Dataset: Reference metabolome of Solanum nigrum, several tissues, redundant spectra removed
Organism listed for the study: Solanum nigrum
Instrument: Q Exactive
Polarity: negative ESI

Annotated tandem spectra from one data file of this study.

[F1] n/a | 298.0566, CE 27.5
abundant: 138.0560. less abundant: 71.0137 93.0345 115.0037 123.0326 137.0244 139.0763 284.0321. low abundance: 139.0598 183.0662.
Tentative composition C12H12NO8-.
Candidates for C12H13NO8 [M-H]-, with the chance of each: CC(C(=O)O)n1c(C(=O)O)c2c(c1C(=O)O)OCCCO2 0.09; O=C(O)CCn1c(C(=O)O)c2c(c1C(=O)O)OCCCO2 0.04; not listed 0.87
Assigned peaks: 71.0137 = C3H3O2-; 93.0345 = C6H5O-; 115.0037 = C4H3O4-; 123.0326 = C6H5NO2-•; 137.0244 = C7H5O3-; 138.0560 = C7H8NO2-; 183.0662 = C9H11O4-

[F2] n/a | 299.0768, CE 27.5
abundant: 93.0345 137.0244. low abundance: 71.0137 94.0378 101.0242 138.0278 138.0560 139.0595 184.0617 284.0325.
Ion C13H15O8-, likely [M-H]- of C13H16O8; structure open.
Candidates for C13H16O8 [M-H]-, with the chance of each: Benzoic acid + 1O, O-Hex, O=C(O)c1ccc(OC2OC(CO)C(O)C(O)C2O)cc1 0.15; not listed 0.85
Assigned peaks: 93.0345 = C6H5O-; 137.0244 = C7H5O3-

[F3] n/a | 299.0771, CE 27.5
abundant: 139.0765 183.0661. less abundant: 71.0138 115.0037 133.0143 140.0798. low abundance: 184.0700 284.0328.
Ion C13H15O8-, likely [M-H]- of C13H16O8; structure open.
Assigned peaks: 71.0138 = C3H3O2-; 115.0037 = C4H3O4-; 133.0143 = C4H5O5-; 139.0765 = C8H11O2-; 183.0661 = C9H11O4-

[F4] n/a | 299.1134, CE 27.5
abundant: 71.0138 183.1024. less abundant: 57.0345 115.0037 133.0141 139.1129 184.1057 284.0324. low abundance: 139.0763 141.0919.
Ion C14H19O7-, likely [M-H]- of C14H20O7; structure open.
Assigned peaks: 57.0345 = C3H5O-; 71.0138 = C3H3O2-; 115.0037 = C4H3O4-; 133.0141 = C4H5O5-; 139.1129 = C9H15O-; 183.1024 = C10H15O3-

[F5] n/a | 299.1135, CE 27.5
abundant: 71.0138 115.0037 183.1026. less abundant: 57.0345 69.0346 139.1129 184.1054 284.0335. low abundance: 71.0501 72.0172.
The ion is C14H19O7-.
Assigned peaks: 57.0345 = C3H5O-; 69.0346 = C4H5O-; 71.0138 = C3H3O2-; 115.0037 = C4H3O4-; 139.1129 = C9H15O-; 183.1026 = C10H15O3-

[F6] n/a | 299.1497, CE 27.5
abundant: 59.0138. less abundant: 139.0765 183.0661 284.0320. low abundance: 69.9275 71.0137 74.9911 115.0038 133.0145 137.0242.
Ion C15H23O6-, likely [M-H]- of C15H24O6; structure open.
Assigned peaks: 59.0138 = C2H3O2-; 71.0137 = C3H3O2-; 139.0765 = C8H11O2-; 183.0661 = C9H11O4-

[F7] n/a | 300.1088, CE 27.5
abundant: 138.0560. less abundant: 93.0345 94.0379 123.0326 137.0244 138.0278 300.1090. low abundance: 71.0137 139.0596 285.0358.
Ion C13H18NO7-, likely [M-H]- of C13H19NO7; structure open.
Candidates for C13H19NO7 [M-H]-, with the chance of each: CCC1=C(C)C(=O)N(C2OC(CO)C(O)C(O)C2O)C1=O 0.33; not listed 0.67
Assigned peaks: 93.0345 = C6H5O-; 123.0326 = C6H5NO2-•; 137.0244 = C7H5O3-; 138.0560 = C7H8NO2-; 300.1090 = precursor

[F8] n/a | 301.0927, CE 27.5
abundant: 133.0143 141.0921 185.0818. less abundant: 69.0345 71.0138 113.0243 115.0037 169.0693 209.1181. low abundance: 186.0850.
The ion is C13H17O8-.
Assigned peaks: 69.0345 = C4H5O-; 71.0138 = C3H3O2-; 113.0243 = C5H5O3-; 115.0037 = C4H3O4-; 133.0143 = C4H5O5-; 141.0921 = C8H13O2-; 185.0818 = C9H13O4-

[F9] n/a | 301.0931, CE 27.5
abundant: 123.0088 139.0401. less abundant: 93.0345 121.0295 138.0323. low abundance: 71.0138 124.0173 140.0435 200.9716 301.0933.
Ion C13H17O8-, likely [M-H]- of C13H18O8; structure open. Class: Organooxygen compounds.
Candidates for C13H18O8 [M-H]-, with the chance of each: Calleryanin, OCc1ccc(OC2OC(CO)C(O)C(O)C2O)c(O)c1 0.07; OCc1ccc(O)c(OC2OC(CO)C(O)C(O)C2O)c1 (in silico) 0.03; not listed 0.90
Assigned peaks: 93.0345 = C6H5O-; 121.0295 = C7H5O2-; 138.0323 = C7H6O3-•; 139.0401 = C7H7O3-; 301.0933 = precursor

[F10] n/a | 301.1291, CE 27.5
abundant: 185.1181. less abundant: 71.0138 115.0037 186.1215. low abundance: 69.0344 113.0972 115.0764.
Ion C14H21O7-, likely [M-H]- of C14H22O7; structure open.
Assigned peaks: 71.0138 = C3H3O2-; 115.0037 = C4H3O4-; 185.1181 = C10H17O3-

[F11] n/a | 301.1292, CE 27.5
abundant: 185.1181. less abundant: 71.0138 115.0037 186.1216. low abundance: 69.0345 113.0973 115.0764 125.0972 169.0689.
Ion C14H21O7-, likely [M-H]- of C14H22O7; structure open.
Assigned peaks: 71.0138 = C3H3O2-; 115.0037 = C4H3O4-; 185.1181 = C10H17O3-

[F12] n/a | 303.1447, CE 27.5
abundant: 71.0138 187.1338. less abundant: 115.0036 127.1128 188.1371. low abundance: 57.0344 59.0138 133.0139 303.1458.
Ion C14H23O7-, likely [M-H]- of C14H24O7; structure open.
Assigned peaks: 59.0138 = C2H3O2-; 71.0138 = C3H3O2-; 115.0036 = C4H3O4-; 127.1128 = C8H15O-; 187.1338 = C10H19O3-; 303.1458 = precursor
